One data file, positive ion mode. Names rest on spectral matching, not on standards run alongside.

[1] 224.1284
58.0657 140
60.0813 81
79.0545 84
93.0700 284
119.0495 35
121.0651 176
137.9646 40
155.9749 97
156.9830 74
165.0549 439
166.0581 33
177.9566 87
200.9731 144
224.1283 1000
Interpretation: Ion formula C12H18NO3+; adduct and structure open. RT = 1.0 min.
Peak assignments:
58.0657 = C3H8N+
60.0813 = C3H10N+
79.0545 = C6H7+
93.0700 = C7H9+
119.0495 = C8H7O+
121.0651 = C8H9O+
165.0549 = C9H9O3+ (loss of C3H9N)
224.1283 = precursor

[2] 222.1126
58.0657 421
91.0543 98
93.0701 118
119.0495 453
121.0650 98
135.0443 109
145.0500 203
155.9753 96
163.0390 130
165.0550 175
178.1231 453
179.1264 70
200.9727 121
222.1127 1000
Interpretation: Ion formula C12H16NO3+; adduct and structure open. RT = 1.0 min.
Peak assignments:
58.0657 = C3H8N+
91.0543 = C7H7+
93.0701 = C7H9+
119.0495 = C8H7O+
121.0650 = C8H9O+
135.0443 = C8H7O2+ (loss of C4H9NO)
163.0390 = C9H7O3+ (loss of C3H9N)
165.0550 = C9H9O3+ (loss of C3H7N)
178.1231 = C11H16NO+ (loss of CO2)
222.1127 = precursor

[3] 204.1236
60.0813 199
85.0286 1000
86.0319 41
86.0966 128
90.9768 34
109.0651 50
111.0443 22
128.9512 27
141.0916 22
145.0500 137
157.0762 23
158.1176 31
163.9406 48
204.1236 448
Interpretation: Ion formula C9H18NO4+; adduct and structure open. RT = 1.1 min.
Peak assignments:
60.0813 = C3H10N+
85.0286 = C4H5O2+
86.0966 = C5H12N+
109.0651 = C7H9O+ (loss of C2H9NO3)
145.0500 = C6H9O4+ (loss of C3H9N)
204.1236 = precursor

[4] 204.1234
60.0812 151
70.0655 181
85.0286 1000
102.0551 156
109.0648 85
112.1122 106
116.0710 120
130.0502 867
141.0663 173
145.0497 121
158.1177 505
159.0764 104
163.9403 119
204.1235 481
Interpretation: Ion formula C9H18NO4+; adduct and structure open. RT = 1.2 min.
Peak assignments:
60.0812 = C3H10N+
70.0655 = C4H8N+
85.0286 = C4H5O2+
102.0551 = C4H8NO2+
109.0648 = C7H9O+ (loss of C2H9NO3)
112.1122 = C7H14N+ (loss of C2H4O4)
116.0710 = C5H10NO2+ (loss of C4H8O2)
130.0502 = C5H8NO3+ (loss of C4H10O)
145.0497 = C6H9O4+ (loss of C3H9N)
158.1177 = C8H16NO2+ (loss of CH2O2)
204.1235 = precursor

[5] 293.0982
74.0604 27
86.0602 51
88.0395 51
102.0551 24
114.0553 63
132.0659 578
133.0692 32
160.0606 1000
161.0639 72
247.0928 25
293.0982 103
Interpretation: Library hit: EDTA; C10H16N2O8; [M+H]+; C(=O)(O)CN(CCN(CC(=O)O)CC(=O)O)CC(=O)O. RT = 1.4 min.
Peak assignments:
74.0604 = C3H8NO+
86.0602 = C4H8NO+
88.0395 = C3H6NO2+
102.0551 = C4H8NO2+
114.0553 = C5H8NO2+
132.0659 = C5H10NO3+
160.0606 = C6H10NO4+ (*CCN(CC(=O)O)CC(=O)O)
247.0928 = C9H15N2O6+ (loss of CH2O2)
293.0982 = precursor

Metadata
Organism or sample type: Rattus norvegicus
Acquired on: Q Exactive
Run details: sex: male
Dataset: Nicotine Feeding Response Metabolomics
Repository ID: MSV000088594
